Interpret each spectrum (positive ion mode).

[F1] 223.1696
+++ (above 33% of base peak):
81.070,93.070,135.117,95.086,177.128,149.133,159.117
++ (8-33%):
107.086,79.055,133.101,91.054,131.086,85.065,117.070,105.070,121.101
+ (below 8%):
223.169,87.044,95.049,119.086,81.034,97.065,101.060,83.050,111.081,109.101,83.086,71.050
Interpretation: Ion formula C14H23O2+; adduct and structure open. Observed at 701 s.
Peak formulas, by exact mass: 79.055 C6H7+ | 81.070 C6H9+ | 85.065 C5H9O+ | 87.044 C4H7O2+ | 91.054 C7H7+ | 93.070 C7H9+ | 95.049 C6H7O+ | 95.086 C7H11+ | 105.070 C8H9+ | 107.086 C8H11+ | 117.070 C9H9+ | 119.086 C9H11+ | 121.101 C9H13+ | 133.101 C10H13+ | 135.117 C10H15+ | 149.133 C11H17+ | 159.117 C12H15+ | 177.128 C12H17O+ | 223.169 C14H23O2+ precursor

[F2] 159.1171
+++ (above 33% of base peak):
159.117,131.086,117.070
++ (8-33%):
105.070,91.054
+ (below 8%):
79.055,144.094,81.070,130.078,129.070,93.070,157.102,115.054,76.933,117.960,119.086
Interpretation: Ion formula C12H15+; adduct and structure open. Observed at 702 s.
Peak formulas, by exact mass: 79.055 C6H7+ | 81.070 C6H9+ | 91.054 C7H7+ | 93.070 C7H9+ | 105.070 C8H9+ | 117.070 C9H9+ | 129.070 C10H9+ | 131.086 C10H11+ | 159.117 C12H15+ precursor

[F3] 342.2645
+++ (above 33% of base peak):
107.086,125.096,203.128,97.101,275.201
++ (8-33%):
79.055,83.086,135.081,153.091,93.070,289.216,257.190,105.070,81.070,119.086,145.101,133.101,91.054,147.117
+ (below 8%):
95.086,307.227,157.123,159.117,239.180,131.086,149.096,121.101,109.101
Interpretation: Ion formula C19H36NO4+; adduct and structure open. Observed at 702 s.
Peak formulas, by exact mass: 79.055 C6H7+ | 81.070 C6H9+ | 83.086 C6H11+ | 91.054 C7H7+ | 93.070 C7H9+ | 95.086 C7H11+ | 97.101 C7H13+ | 105.070 C8H9+ | 107.086 C8H11+ | 109.101 C8H13+ | 119.086 C9H11+ | 121.101 C9H13+ | 125.096 C8H13O+ | 131.086 C10H11+ | 133.101 C10H13+ | 135.081 C9H11O+ | 145.101 C11H13+ | 147.117 C11H15+ | 149.096 C10H13O+ | 153.091 C9H13O2+ | 157.123 C9H17O2+ | 159.117 C12H15+ | 203.128 C10H19O4+ | 239.180 C18H23+ | 257.190 C18H25O+ | 275.201 C18H27O2+ | 289.216 C19H29O2+ | 307.227 C19H31O3+

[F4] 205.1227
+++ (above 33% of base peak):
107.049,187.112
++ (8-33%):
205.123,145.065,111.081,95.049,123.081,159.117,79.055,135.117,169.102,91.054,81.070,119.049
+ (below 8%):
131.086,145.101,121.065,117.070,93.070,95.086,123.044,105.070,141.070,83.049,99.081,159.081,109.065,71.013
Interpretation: Ion formula C13H17O2+; adduct and structure open. Observed at 702 s.
Peak formulas, by exact mass: 79.055 C6H7+ | 81.070 C6H9+ | 83.049 C5H7O+ | 91.054 C7H7+ | 93.070 C7H9+ | 95.049 C6H7O+ | 95.086 C7H11+ | 99.081 C6H11O+ | 105.070 C8H9+ | 107.049 C7H7O+ | 111.081 C7H11O+ | 117.070 C9H9+ | 119.049 C8H7O+ | 121.065 C8H9O+ | 123.044 C7H7O2+ | 123.081 C8H11O+ | 131.086 C10H11+ | 135.117 C10H15+ | 141.070 C11H9+ | 145.065 C10H9O+ | 145.101 C11H13+ | 159.081 C11H11O+ | 159.117 C12H15+ | 169.102 C13H13+ | 187.112 C13H15O+ | 205.123 C13H17O2+ precursor

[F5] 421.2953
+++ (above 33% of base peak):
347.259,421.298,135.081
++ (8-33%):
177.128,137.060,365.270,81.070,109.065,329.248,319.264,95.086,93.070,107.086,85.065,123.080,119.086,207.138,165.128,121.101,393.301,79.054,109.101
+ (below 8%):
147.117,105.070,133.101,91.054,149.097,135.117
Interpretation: Unknown. Observed at 702 s.

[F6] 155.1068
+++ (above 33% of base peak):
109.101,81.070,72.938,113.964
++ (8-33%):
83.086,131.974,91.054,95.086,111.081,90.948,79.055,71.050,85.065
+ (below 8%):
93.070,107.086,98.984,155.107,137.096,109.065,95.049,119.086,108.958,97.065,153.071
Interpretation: C9H15O2+; most likely C9H14O2 as [M+H]+. No structure assigned. Observed at 703 s.
Ranked candidates for C9H14O2 [M+H]+: 3-ethyl-2-ethylidenepentanedial, CC=C(C=O)C(CC)CC=O, p=0.06 | 5,5-dimethyl-3-methylideneoxepan-2-one, C=C1CC(C)(C)CCOC1=O, p=0.03 | 3-methylidene-4-propan-2-yloxan-2-one, C=C1C(=O)OCCC1C(C)C, p=0.03 | other, p=0.88
Peak formulas, by exact mass: 71.050 C4H7O+ | 79.055 C6H7+ | 81.070 C6H9+ | 83.086 C6H11+ | 85.065 C5H9O+ | 91.054 C7H7+ | 93.070 C7H9+ | 95.049 C6H7O+ | 95.086 C7H11+ | 107.086 C8H11+ | 109.065 C7H9O+ | 109.101 C8H13+ | 111.081 C7H11O+ | 137.096 C9H13O+ | 155.107 C9H15O2+ precursor

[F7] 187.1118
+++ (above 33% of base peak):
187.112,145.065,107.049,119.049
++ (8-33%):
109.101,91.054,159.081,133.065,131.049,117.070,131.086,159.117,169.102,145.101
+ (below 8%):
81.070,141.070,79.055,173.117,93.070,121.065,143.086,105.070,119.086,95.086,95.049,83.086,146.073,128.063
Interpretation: Ion formula C13H15O+; adduct and structure open. Possibly an in-source product of F4. Observed at 703 s.
Peak formulas, by exact mass: 79.055 C6H7+ | 81.070 C6H9+ | 83.086 C6H11+ | 91.054 C7H7+ | 93.070 C7H9+ | 95.049 C6H7O+ | 95.086 C7H11+ | 105.070 C8H9+ | 107.049 C7H7O+ | 117.070 C9H9+ | 119.049 C8H7O+ | 119.086 C9H11+ | 121.065 C8H9O+ | 131.049 C9H7O+ | 131.086 C10H11+ | 133.065 C9H9O+ | 141.070 C11H9+ | 143.086 C11H11+ | 145.065 C10H9O+ | 145.101 C11H13+ | 159.081 C11H11O+ | 159.117 C12H15+ | 169.102 C13H13+ | 187.112 C13H15O+ precursor

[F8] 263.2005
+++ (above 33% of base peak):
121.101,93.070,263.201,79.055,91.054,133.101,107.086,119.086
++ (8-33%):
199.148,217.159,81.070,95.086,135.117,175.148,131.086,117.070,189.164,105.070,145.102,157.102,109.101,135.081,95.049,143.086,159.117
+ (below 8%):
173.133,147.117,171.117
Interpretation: Ion formula C17H27O2+; adduct and structure open. Observed at 704 s.
Peak formulas, by exact mass: 79.055 C6H7+ | 81.070 C6H9+ | 91.054 C7H7+ | 93.070 C7H9+ | 95.049 C6H7O+ | 95.086 C7H11+ | 105.070 C8H9+ | 107.086 C8H11+ | 109.101 C8H13+ | 117.070 C9H9+ | 119.086 C9H11+ | 121.101 C9H13+ | 131.086 C10H11+ | 133.101 C10H13+ | 135.081 C9H11O+ | 135.117 C10H15+ | 143.086 C11H11+ | 145.102 C11H13+ | 147.117 C11H15+ | 159.117 C12H15+ | 173.133 C13H17+ | 175.148 C13H19+ | 189.164 C14H21+ | 199.148 C15H19+ | 217.159 C15H21O+ | 263.201 C17H27O2+ precursor

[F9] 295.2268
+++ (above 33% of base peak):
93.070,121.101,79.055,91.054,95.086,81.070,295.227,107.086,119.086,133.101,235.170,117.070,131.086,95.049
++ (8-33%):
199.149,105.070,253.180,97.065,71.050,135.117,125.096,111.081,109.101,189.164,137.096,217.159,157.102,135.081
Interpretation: Ion formula C18H31O3+; adduct and structure open. Observed at 704 s.
Peak formulas, by exact mass: 71.050 C4H7O+ | 79.055 C6H7+ | 81.070 C6H9+ | 91.054 C7H7+ | 93.070 C7H9+ | 95.049 C6H7O+ | 95.086 C7H11+ | 97.065 C6H9O+ | 105.070 C8H9+ | 107.086 C8H11+ | 109.101 C8H13+ | 111.081 C7H11O+ | 117.070 C9H9+ | 119.086 C9H11+ | 121.101 C9H13+ | 125.096 C8H13O+ | 131.086 C10H11+ | 133.101 C10H13+ | 135.081 C9H11O+ | 135.117 C10H15+ | 137.096 C9H13O+ | 157.102 C12H13+ | 189.164 C14H21+ | 199.149 C15H19+ | 217.159 C15H21O+ | 235.170 C15H23O2+ | 253.180 C15H25O3+ | 295.227 C18H31O3+ precursor

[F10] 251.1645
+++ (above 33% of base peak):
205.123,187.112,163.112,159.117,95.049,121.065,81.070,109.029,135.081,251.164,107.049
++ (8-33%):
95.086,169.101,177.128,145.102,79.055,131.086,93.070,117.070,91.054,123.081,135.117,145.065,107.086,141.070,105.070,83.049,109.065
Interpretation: Ion formula C15H23O3+; adduct and structure open. Observed at 705 s.
Peak formulas, by exact mass: 79.055 C6H7+ | 81.070 C6H9+ | 83.049 C5H7O+ | 91.054 C7H7+ | 93.070 C7H9+ | 95.049 C6H7O+ | 95.086 C7H11+ | 105.070 C8H9+ | 107.049 C7H7O+ | 107.086 C8H11+ | 109.029 C6H5O2+ | 109.065 C7H9O+ | 117.070 C9H9+ | 121.065 C8H9O+ | 123.081 C8H11O+ | 131.086 C10H11+ | 135.081 C9H11O+ | 135.117 C10H15+ | 145.102 C11H13+ | 159.117 C12H15+ | 163.112 C11H15O+ | 169.101 C13H13+ | 177.128 C12H17O+ | 187.112 C13H15O+ | 205.123 C13H17O2+ | 251.164 C15H23O3+ precursor

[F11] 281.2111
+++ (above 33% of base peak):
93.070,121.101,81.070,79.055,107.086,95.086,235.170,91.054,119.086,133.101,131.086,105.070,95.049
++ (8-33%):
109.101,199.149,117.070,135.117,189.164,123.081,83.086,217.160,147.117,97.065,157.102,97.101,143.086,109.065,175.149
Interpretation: Ion formula C17H29O3+; adduct and structure open. Observed at 706 s.
Peak formulas, by exact mass: 79.055 C6H7+ | 81.070 C6H9+ | 83.086 C6H11+ | 91.054 C7H7+ | 93.070 C7H9+ | 95.049 C6H7O+ | 95.086 C7H11+ | 97.065 C6H9O+ | 97.101 C7H13+ | 105.070 C8H9+ | 107.086 C8H11+ | 109.065 C7H9O+ | 109.101 C8H13+ | 117.070 C9H9+ | 119.086 C9H11+ | 121.101 C9H13+ | 123.081 C8H11O+ | 131.086 C10H11+ | 133.101 C10H13+ | 135.117 C10H15+ | 143.086 C11H11+ | 147.117 C11H15+ | 175.149 C13H19+ | 189.164 C14H21+ | 199.149 C15H19+ | 217.160 C15H21O+ | 235.170 C15H23O2+

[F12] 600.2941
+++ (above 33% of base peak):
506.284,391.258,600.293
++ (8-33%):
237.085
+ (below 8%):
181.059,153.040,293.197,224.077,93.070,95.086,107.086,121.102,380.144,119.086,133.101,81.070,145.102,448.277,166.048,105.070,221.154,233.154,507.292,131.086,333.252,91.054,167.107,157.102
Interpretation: Unassigned. Observed at 706 s.

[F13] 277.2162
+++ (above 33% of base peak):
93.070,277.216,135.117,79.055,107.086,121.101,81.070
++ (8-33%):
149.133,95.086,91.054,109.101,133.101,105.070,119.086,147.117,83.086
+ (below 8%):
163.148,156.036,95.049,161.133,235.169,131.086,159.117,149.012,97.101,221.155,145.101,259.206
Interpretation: Ion formula C18H29O2+; adduct and structure open. Observed at 708 s.
Peak formulas, by exact mass: 79.055 C6H7+ | 81.070 C6H9+ | 83.086 C6H11+ | 91.054 C7H7+ | 93.070 C7H9+ | 95.049 C6H7O+ | 95.086 C7H11+ | 97.101 C7H13+ | 105.070 C8H9+ | 107.086 C8H11+ | 109.101 C8H13+ | 119.086 C9H11+ | 121.101 C9H13+ | 131.086 C10H11+ | 133.101 C10H13+ | 135.117 C10H15+ | 145.101 C11H13+ | 147.117 C11H15+ | 149.133 C11H17+ | 159.117 C12H15+ | 161.133 C12H17+ | 163.148 C12H19+ | 221.155 C14H21O2+ | 235.169 C15H23O2+ | 259.206 C18H27O+ | 277.216 C18H29O2+ precursor

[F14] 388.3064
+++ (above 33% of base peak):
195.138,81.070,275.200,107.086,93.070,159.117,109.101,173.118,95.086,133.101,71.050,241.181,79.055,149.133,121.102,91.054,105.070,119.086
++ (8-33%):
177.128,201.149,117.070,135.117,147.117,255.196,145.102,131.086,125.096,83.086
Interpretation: Ion formula C21H42NO5+; adduct and structure open. Observed at 709 s.
Peak formulas, by exact mass: 71.050 C4H7O+ | 79.055 C6H7+ | 81.070 C6H9+ | 83.086 C6H11+ | 91.054 C7H7+ | 93.070 C7H9+ | 95.086 C7H11+ | 105.070 C8H9+ | 107.086 C8H11+ | 109.101 C8H13+ | 117.070 C9H9+ | 119.086 C9H11+ | 121.102 C9H13+ | 125.096 C8H13O+ | 131.086 C10H11+ | 133.101 C10H13+ | 135.117 C10H15+ | 145.102 C11H13+ | 147.117 C11H15+ | 149.133 C11H17+ | 159.117 C12H15+ | 173.118 C9H17O3+ | 177.128 C12H17O+ | 195.138 C12H19O2+ | 201.149 C11H21O3+ | 241.181 C14H25O3+ | 255.196 C15H27O3+ | 275.200 C18H27O2+

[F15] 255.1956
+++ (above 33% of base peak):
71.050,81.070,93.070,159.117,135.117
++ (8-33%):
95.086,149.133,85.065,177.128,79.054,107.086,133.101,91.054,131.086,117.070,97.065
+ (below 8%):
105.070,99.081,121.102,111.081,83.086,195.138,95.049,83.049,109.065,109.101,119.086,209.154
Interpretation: Ion formula C15H27O3+; adduct and structure open. Observed at 709 s.
Peak formulas, by exact mass: 71.050 C4H7O+ | 79.054 C6H7+ | 81.070 C6H9+ | 83.049 C5H7O+ | 83.086 C6H11+ | 85.065 C5H9O+ | 91.054 C7H7+ | 93.070 C7H9+ | 95.049 C6H7O+ | 95.086 C7H11+ | 97.065 C6H9O+ | 99.081 C6H11O+ | 105.070 C8H9+ | 107.086 C8H11+ | 109.065 C7H9O+ | 111.081 C7H11O+ | 117.070 C9H9+ | 121.102 C9H13+ | 131.086 C10H11+ | 133.101 C10H13+ | 135.117 C10H15+ | 149.133 C11H17+ | 159.117 C12H15+ | 177.128 C12H17O+ | 195.138 C12H19O2+

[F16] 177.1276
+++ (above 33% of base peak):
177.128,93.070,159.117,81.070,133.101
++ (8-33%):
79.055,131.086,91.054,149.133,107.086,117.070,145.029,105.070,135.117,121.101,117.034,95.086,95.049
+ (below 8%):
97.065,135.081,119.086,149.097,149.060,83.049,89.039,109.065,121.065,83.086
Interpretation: Ion formula C12H17O+; adduct and structure open. Observed at 710 s.
Peak formulas, by exact mass: 79.055 C6H7+ | 81.070 C6H9+ | 83.049 C5H7O+ | 83.086 C6H11+ | 89.039 C7H5+ | 91.054 C7H7+ | 93.070 C7H9+ | 95.049 C6H7O+ | 95.086 C7H11+ | 97.065 C6H9O+ | 105.070 C8H9+ | 107.086 C8H11+ | 109.065 C7H9O+ | 117.070 C9H9+ | 119.086 C9H11+ | 121.065 C8H9O+ | 121.101 C9H13+ | 131.086 C10H11+ | 133.101 C10H13+ | 135.081 C9H11O+ | 135.117 C10H15+ | 149.097 C10H13O+ | 149.133 C11H17+ | 159.117 C12H15+ | 177.128 C12H17O+ precursor

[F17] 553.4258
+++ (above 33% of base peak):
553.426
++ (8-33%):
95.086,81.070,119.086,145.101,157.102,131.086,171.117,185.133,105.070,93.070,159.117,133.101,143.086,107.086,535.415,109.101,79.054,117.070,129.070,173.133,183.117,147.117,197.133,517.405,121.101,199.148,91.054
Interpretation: Tentative composition C36H57O4+. Observed at 710 s.
Peak formulas, by exact mass: 79.054 C6H7+ | 81.070 C6H9+ | 91.054 C7H7+ | 93.070 C7H9+ | 95.086 C7H11+ | 105.070 C8H9+ | 107.086 C8H11+ | 109.101 C8H13+ | 117.070 C9H9+ | 119.086 C9H11+ | 121.101 C9H13+ | 129.070 C10H9+ | 131.086 C10H11+ | 133.101 C10H13+ | 143.086 C11H11+ | 145.101 C11H13+ | 147.117 C11H15+ | 157.102 C12H13+ | 159.117 C12H15+ | 171.117 C13H15+ | 173.133 C13H17+ | 183.117 C14H15+ | 185.133 C14H17+ | 197.133 C15H17+ | 199.148 C15H19+ | 517.405 C36H53O2+ | 535.415 C36H55O3+ | 553.426 C36H57O4+ precursor

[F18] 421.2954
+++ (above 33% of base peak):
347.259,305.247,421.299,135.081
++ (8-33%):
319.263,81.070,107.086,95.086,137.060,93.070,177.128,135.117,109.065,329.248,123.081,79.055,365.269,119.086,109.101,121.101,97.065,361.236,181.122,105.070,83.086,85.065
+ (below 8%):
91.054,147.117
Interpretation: Not annotated. Observed at 711 s.

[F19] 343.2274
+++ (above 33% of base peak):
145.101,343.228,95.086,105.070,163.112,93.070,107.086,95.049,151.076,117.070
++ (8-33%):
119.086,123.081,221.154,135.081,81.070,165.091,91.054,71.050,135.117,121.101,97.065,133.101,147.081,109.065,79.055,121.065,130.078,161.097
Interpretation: Ion formula C22H31O3+; adduct and structure open. Observed at 711 s.
Peak formulas, by exact mass: 71.050 C4H7O+ | 79.055 C6H7+ | 81.070 C6H9+ | 91.054 C7H7+ | 93.070 C7H9+ | 95.049 C6H7O+ | 95.086 C7H11+ | 97.065 C6H9O+ | 105.070 C8H9+ | 107.086 C8H11+ | 109.065 C7H9O+ | 117.070 C9H9+ | 119.086 C9H11+ | 121.065 C8H9O+ | 121.101 C9H13+ | 123.081 C8H11O+ | 130.078 C10H10+• | 133.101 C10H13+ | 135.081 C9H11O+ | 135.117 C10H15+ | 145.101 C11H13+ | 147.081 C10H11O+ | 151.076 C9H11O2+ | 161.097 C11H13O+ | 163.112 C11H15O+ | 165.091 C10H13O2+ | 221.154 C14H21O2+ | 343.228 C22H31O3+ precursor

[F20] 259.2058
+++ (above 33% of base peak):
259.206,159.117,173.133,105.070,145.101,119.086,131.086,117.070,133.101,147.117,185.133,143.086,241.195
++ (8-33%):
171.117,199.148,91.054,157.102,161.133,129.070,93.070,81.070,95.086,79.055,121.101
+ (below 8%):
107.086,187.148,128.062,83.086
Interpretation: Ion formula C18H27O+; adduct and structure open. Observed at 713 s.
Peak formulas, by exact mass: 79.055 C6H7+ | 81.070 C6H9+ | 83.086 C6H11+ | 91.054 C7H7+ | 93.070 C7H9+ | 95.086 C7H11+ | 105.070 C8H9+ | 107.086 C8H11+ | 117.070 C9H9+ | 119.086 C9H11+ | 121.101 C9H13+ | 129.070 C10H9+ | 131.086 C10H11+ | 133.101 C10H13+ | 143.086 C11H11+ | 145.101 C11H13+ | 147.117 C11H15+ | 157.102 C12H13+ | 159.117 C12H15+ | 161.133 C12H17+ | 171.117 C13H15+ | 173.133 C13H17+ | 185.133 C14H17+ | 187.148 C14H19+ | 199.148 C15H19+ | 241.195 C18H25+ | 259.206 C18H27O+ precursor

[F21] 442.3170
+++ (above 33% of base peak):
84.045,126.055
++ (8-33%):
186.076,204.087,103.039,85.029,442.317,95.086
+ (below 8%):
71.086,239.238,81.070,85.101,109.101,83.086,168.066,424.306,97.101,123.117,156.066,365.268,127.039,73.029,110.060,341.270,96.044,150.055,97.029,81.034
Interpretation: Ion formula C24H44NO6+; adduct and structure open. Observed at 714 s.
Ranked candidates: CCCCCCCCCCCCCCCC(=O)N(C(C)=O)C1C(O)OC(CO)C(O)C1O as [M+H-H2O]+ (in silico), p=0.10 | CCCCCCCCCCCCCCCC(=O)OCC(O)COC(=O)C1CCC(=O)N1 as [M+H]+, p=0.03 | other, p=0.87
Peak formulas, by exact mass: 71.086 C5H11+ | 81.070 C6H9+ | 83.086 C6H11+ | 84.045 C4H6NO+ | 85.029 C4H5O2+ | 85.101 C6H13+ | 95.086 C7H11+ | 103.039 C4H7O3+ | 109.101 C8H13+ | 126.055 C6H8NO2+ | 168.066 C8H10NO3+ | 186.076 C8H12NO4+ | 204.087 C8H14NO5+ | 239.238 C16H31O+ | 442.317 C24H44NO6+ precursor

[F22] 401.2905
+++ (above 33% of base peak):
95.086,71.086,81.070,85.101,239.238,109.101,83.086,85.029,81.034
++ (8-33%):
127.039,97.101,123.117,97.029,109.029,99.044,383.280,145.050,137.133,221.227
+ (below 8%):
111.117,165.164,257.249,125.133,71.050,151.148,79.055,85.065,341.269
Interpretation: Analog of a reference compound (CCCCCCCCCCCCCCCC(=O)OCC(O)c1oc(O)c(O)c1O); mass difference -13.9793, +H2 -O. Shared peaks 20, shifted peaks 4. Formula C22H40O6, [M+H]+. Treat the relationship as a lead only. Observed at 714 s.
Peak formulas, by exact mass: 71.050 C4H7O+ | 71.086 C5H11+ | 81.034 C5H5O+ | 81.070 C6H9+ | 83.086 C6H11+ | 85.029 C4H5O2+ | 85.065 C5H9O+ | 85.101 C6H13+ | 95.086 C7H11+ | 97.029 C5H5O2+ | 97.101 C7H13+ | 99.044 C5H7O2+ | 109.101 C8H13+ | 111.117 C8H15+ | 123.117 C9H15+ | 125.133 C9H17+ | 127.039 C6H7O3+ | 137.133 C10H17+ | 145.050 C6H9O4+ | 151.148 C11H19+ | 165.164 C12H21+ | 221.227 C16H29+ | 239.238 C16H31O+ | 257.249 C16H33O2+

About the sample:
Source given for the study: Solanum lycopersicum
Acquired on: Q Exactive
This injection: material: soil; method: Scherzo column, positive ESI, Q Exactive; extract: methanol-water (1:1)
Dataset: Tomato Endophyte Positive Mode
Accession: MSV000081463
